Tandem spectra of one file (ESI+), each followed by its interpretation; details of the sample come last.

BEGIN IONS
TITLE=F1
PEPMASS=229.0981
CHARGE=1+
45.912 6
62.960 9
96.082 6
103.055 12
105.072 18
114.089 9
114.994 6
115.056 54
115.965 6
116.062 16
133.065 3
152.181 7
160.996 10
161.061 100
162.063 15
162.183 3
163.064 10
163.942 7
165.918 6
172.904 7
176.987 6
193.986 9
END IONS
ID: Ion formula C13H13N2O2+; adduct and structure open. Likely class: Cinnamic acids and derivatives. Retention time: 2.7 min.
Peaks:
  161.061 C10H9O2+ (loss of C3H4N2)
  115.056 C9H7+
  103.055 C8H7+

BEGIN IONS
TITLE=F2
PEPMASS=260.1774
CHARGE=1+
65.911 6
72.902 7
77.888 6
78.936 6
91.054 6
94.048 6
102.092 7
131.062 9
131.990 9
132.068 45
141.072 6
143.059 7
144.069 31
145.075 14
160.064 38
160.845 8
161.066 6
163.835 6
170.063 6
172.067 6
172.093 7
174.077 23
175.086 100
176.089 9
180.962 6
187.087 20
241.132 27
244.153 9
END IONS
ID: Best structure, with high confidence: Primaquine, COc1cc(NC(C)CCCN)c2ncccc2c1 (C15H21N3O, [M+H]+). Likely class: Quinolines and derivatives. Retention time: 3.5 min.
Candidates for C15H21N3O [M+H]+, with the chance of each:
  Primaquine, COc1cc(NC(C)CCCN)c2ncccc2c1: 95%
  none of these: 5%
Peaks:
  187.087 C11H11N2O+ (loss of C4H11N)
  175.086 C10H11N2O+ (*Nc1cc(OC)cc2cccnc12)
  143.059 C9H7N2+
  102.092 C5H12NO+
  91.054 C7H7+

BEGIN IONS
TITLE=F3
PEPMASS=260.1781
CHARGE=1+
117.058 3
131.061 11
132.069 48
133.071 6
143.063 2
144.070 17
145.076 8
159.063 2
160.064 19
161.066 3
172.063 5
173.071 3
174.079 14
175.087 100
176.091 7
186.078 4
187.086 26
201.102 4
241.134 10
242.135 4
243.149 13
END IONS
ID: Best structure, with high confidence: Primaquine, COc1cc(NC(C)CCCN)c2ncccc2c1 (C15H21N3O, [M+H]+). Likely class: Quinolines and derivatives. Retention time: 3.6 min.
Candidates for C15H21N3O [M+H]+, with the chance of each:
  Primaquine, COc1cc(NC(C)CCCN)c2ncccc2c1: 99%
  none of these: 1%
Peaks:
  243.149 C15H19N2O+ (loss of NH3)
  187.086 C11H11N2O+ (loss of C4H11N)
  175.087 C10H11N2O+ (*Nc1cc(OC)cc2cccnc12)
  145.076 C9H9N2+
  131.061 C8H7N2+

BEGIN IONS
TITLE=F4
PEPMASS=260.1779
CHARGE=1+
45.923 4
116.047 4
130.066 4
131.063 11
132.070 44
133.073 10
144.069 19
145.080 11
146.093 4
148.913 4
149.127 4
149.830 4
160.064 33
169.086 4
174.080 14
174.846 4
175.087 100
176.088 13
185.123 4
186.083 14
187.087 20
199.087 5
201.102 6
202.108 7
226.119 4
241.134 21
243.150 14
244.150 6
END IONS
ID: Best structure, with high confidence: Primaquine, COc1cc(NC(C)CCCN)c2ncccc2c1 (C15H21N3O, [M+H]+). Likely class: Quinolines and derivatives. Retention time: 3.6 min.
Candidates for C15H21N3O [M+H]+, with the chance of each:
  Primaquine, COc1cc(NC(C)CCCN)c2ncccc2c1: 98%
  none of these: 2%
Peaks:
  243.150 C15H19N2O+ (loss of NH3)
  201.102 C12H13N2O+ (*C(C)Nc1cc(OC)cc2cccnc12)
  187.087 C11H11N2O+ (loss of C4H11N)
  175.087 C10H11N2O+ (*Nc1cc(OC)cc2cccnc12)

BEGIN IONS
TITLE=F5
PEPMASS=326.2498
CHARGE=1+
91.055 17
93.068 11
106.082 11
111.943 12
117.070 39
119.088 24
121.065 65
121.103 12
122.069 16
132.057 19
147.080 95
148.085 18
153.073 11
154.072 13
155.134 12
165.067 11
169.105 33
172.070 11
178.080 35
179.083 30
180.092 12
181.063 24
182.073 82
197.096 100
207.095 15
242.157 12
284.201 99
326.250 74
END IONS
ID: Best structure, with high confidence: tolterodine, Cc1ccc(O)c(C(CCN(C(C)C)C(C)C)c2ccccc2)c1 (C22H31NO, [M+H]+). Likely class: Benzene and substituted derivatives. Retention time: 4.0 min.
Candidates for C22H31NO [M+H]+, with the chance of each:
  tolterodine, Cc1ccc(O)c(C(CCN(C(C)C)C(C)C)c2ccccc2)c1: 96%
  none of these: 4%
Peaks:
  326.250 C22H32NO+ precursor
  284.201 C19H26NO+ (loss of C3H6)
  197.096 C14H13O+ (*C(c1ccccc1)c1cc(C)ccc1O)
  179.083 C14H11+
  165.067 C13H9+
  147.080 C10H11O+
  121.103 C9H13+
  121.065 C8H9O+
  117.070 C9H9+
  93.068 C7H9+
  91.055 C7H7+ benzyl/tropylium

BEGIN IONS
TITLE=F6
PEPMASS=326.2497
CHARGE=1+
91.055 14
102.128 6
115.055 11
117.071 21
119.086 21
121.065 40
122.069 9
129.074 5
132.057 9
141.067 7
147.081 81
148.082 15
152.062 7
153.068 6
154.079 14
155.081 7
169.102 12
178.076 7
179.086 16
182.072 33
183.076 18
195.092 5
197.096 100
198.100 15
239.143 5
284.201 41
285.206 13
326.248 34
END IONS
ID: Best structure, with high confidence: tolterodine, Cc1ccc(O)c(C(CCN(C(C)C)C(C)C)c2ccccc2)c1 (C22H31NO, [M+H]+). Likely class: Benzene and substituted derivatives. Retention time: 4.2 min.
Candidates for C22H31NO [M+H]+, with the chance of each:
  tolterodine, Cc1ccc(O)c(C(CCN(C(C)C)C(C)C)c2ccccc2)c1: 98%
  none of these: 2%
Peaks:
  326.248 C22H32NO+ precursor
  284.201 C19H26NO+ (loss of C3H6)
  239.143 C17H19O+ (loss of C5H13N)
  197.096 C14H13O+ (*C(c1ccccc1)c1cc(C)ccc1O)
  179.086 C14H11+
  169.102 C13H13+
  153.068 C12H9+
  147.081 C10H11O+
  121.065 C8H9O+
  119.086 C9H11+
  117.071 C9H9+
  115.055 C9H7+
  102.128 C6H16N+ (*N(C(C)C)C(C)C)
  91.055 C7H7+ benzyl/tropylium

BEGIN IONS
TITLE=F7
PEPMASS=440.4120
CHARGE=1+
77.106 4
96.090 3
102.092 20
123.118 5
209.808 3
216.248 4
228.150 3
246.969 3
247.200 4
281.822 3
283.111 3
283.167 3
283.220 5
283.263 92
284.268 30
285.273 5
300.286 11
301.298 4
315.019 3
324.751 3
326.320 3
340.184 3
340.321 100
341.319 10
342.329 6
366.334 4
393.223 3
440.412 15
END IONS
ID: Ion C27H54NO3+, likely [M+H]+ of C27H53NO3; structure open. Likely class: Fatty Acyls. Retention time: 6.0 min.
Candidates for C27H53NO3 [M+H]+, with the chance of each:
  CCCCCCCCCCCCCCCC(=O)OCCN1C(C)(C)CC(O)CC1(C)C (in silico): 21%
  none of these: 79%
Peaks:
  440.412 C27H54NO3+ precursor
  341.319 C25H41+ (loss of C2H13NO3)
  340.321 C21H42NO2+
  300.286 C18H38NO2+
  283.263 C18H35O2+
  123.118 C9H15+
  102.092 C5H12NO+

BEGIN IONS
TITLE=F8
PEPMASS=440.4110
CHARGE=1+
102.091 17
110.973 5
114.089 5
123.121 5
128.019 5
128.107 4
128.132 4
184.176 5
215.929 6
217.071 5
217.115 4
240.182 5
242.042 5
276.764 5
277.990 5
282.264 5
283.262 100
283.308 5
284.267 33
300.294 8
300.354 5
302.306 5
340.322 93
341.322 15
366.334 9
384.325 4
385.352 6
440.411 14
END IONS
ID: Ion C27H54NO3+, likely [M+H]+ of C27H53NO3; structure open. Likely class: Fatty Acyls. Retention time: 6.0 min.
Candidates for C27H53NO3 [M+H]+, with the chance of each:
  CCCCCCCCCCCCCCCC(=O)OCCN1C(C)(C)CC(O)CC1(C)C (in silico): 21%
  none of these: 79%
Peaks:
  440.411 C27H54NO3+ precursor
  366.334 C23H44NO2+ (loss of C4H10O)
  340.322 C21H42NO2+
  302.306 C18H40NO2+
  283.262 C18H35O2+
  128.107 C7H14NO+
  102.091 C5H12NO+

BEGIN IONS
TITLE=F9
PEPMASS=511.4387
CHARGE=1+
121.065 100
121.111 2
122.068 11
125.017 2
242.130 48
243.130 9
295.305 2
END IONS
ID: Ion formula C32H55N4O+; adduct and structure open. Likely class: Phenol ethers. Retention time: 6.8 min.
Peaks:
  242.130 C14H16N3O+
  121.065 C8H9O+

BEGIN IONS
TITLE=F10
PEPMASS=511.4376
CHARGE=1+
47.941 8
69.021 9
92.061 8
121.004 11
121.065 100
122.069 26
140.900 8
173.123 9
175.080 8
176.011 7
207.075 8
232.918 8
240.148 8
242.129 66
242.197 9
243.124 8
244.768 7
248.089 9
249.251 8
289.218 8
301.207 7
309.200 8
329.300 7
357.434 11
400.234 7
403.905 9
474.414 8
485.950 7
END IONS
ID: [M]+ of C32H55N4O: Thonzonium, CCCCCCCCCCCCCCCC[N+](C)(C)CCN(Cc1ccc(OC)cc1)c1ncccn1, or an isomer much like it. Likely class: Phenol ethers. Retention time: 7.1 min.
Candidates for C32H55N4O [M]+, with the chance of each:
  Thonzonium, CCCCCCCCCCCCCCCC[N+](C)(C)CCN(Cc1ccc(OC)cc1)c1ncccn1: 100%
  none of these: 0%
Peaks:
  243.124 C13H15N4O+
  242.129 C14H16N3O+
  240.148 C15H18N3+
  121.065 C8H9O+

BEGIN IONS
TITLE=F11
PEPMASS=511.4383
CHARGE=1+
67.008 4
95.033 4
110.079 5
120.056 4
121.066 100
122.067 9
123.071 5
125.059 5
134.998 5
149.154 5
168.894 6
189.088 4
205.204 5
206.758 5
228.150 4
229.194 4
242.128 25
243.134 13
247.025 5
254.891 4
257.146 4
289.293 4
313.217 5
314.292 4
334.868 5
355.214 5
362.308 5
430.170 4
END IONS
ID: Ion formula C32H55N4O+; adduct and structure open. Likely class: Phenol ethers. Retention time: 7.1 min.
Peaks:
  289.293 C15H37N4O+
  242.128 C14H16N3O+
  229.194 C17H25+
  228.150 C14H18N3+
  205.204 C9H25N4O+
  121.066 C8H9O+
  120.056 C6H6N3+

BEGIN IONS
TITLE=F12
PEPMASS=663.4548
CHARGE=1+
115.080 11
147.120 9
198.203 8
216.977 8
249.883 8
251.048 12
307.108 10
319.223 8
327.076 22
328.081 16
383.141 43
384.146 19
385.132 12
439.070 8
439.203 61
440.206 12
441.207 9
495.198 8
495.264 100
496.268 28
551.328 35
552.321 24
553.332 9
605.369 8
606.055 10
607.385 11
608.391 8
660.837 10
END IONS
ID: Ion formula C42H64O4P+; adduct and structure open. Retention time: 7.2 min.
Candidates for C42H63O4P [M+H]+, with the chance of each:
  Tris(2,4-di-tert-butylphenyl)phosphate, CC(C)(C)c1ccc(OP(=O)(Oc2ccc(C(C)(C)C)cc2C(C)(C)C)Oc2ccc(C(C)(C)C)cc2C(C)(C)C)c(C(C)(C)C)c1: 31%
  tris(2,5-ditert-butylphenyl) phosphate, CC(C)(C)c1ccc(C(C)(C)C)c(OP(=O)(Oc2cc(C(C)(C)C)ccc2C(C)(C)C)Oc2cc(C(C)(C)C)ccc2C(C)(C)C)c1: 4%
  none of these: 65%
Peaks:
  607.385 C38H56O4P+ (loss of C4H8)
  605.369 C38H54O4P+ (loss of C4H10)
  551.328 C34H48O4P+
  495.264 C30H40O4P+
  439.203 C26H32O4P+
  383.141 C22H24O4P+

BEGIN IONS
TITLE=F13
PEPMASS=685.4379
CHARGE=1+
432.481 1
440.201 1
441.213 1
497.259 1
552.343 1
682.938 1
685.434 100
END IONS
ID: Ion formula C42H63NaO4P+; adduct and structure open. This ion alone may not settle the call. Retention time: 7.4 min.

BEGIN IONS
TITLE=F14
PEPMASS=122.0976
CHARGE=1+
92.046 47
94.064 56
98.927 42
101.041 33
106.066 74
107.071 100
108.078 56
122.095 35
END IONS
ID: Ion C8H12N+, likely [M+H]+ of C8H11N; structure open. Retention time: 8.5 min.
Candidates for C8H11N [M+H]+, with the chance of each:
  N,N-Dimethylaniline, CN(C)c1ccccc1: 30%
  5-Ethyl-2-methylpyridine, CCc1ccc(C)nc1: 7%
  none of these: 63%
Peaks:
  122.095 C8H12N+ precursor
  106.066 C7H8N+ (loss of CH4)
  94.064 C6H8N+ (loss of C2H4)

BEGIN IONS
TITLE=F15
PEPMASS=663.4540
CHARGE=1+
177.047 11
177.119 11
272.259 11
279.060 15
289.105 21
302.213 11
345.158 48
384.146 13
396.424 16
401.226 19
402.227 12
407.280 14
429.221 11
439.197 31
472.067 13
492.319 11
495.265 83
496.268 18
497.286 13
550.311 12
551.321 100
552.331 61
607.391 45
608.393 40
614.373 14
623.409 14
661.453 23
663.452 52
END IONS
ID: Ion formula C42H64O4P+; adduct and structure open. Retention time: 8.9 min.
Candidates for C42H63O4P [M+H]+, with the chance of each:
  Tris(2,4-di-tert-butylphenyl)phosphate, CC(C)(C)c1ccc(OP(=O)(Oc2ccc(C(C)(C)C)cc2C(C)(C)C)Oc2ccc(C(C)(C)C)cc2C(C)(C)C)c(C(C)(C)C)c1: 43%
  tris(2,6-ditert-butylphenyl) phosphate, CC(C)(C)c1cccc(C(C)(C)C)c1OP(=O)(Oc1c(C(C)(C)C)cccc1C(C)(C)C)Oc1c(C(C)(C)C)cccc1C(C)(C)C: 7%
  tris(2,5-ditert-butylphenyl) phosphate, CC(C)(C)c1ccc(C(C)(C)C)c(OP(=O)(Oc2cc(C(C)(C)C)ccc2C(C)(C)C)Oc2cc(C(C)(C)C)ccc2C(C)(C)C)c1: 4%
  none of these: 46%
Peaks:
  663.452 C42H64O4P+ precursor
  607.391 C38H56O4P+ (loss of C4H8)
  551.321 C34H48O4P+
  497.286 C30H42O4P+
  495.265 C30H40O4P+
  439.197 C26H32O4P+
  429.221 C25H34O4P+
  401.226 C24H34O3P+
  345.158 C20H26O3P+

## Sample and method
Instrument: maXis
Study design: A library of known pharmacologically active compounds was pooled by plate row and analysed by LC-MS/MS to build reference spectra for a spectral library. Each run holds a pool of compounds from one library stock plate, with no biological comparison.
Extract: methanol
Run type: standard
Dose: 10 µM
Title: NIH Pharmacologically Active Library
Repository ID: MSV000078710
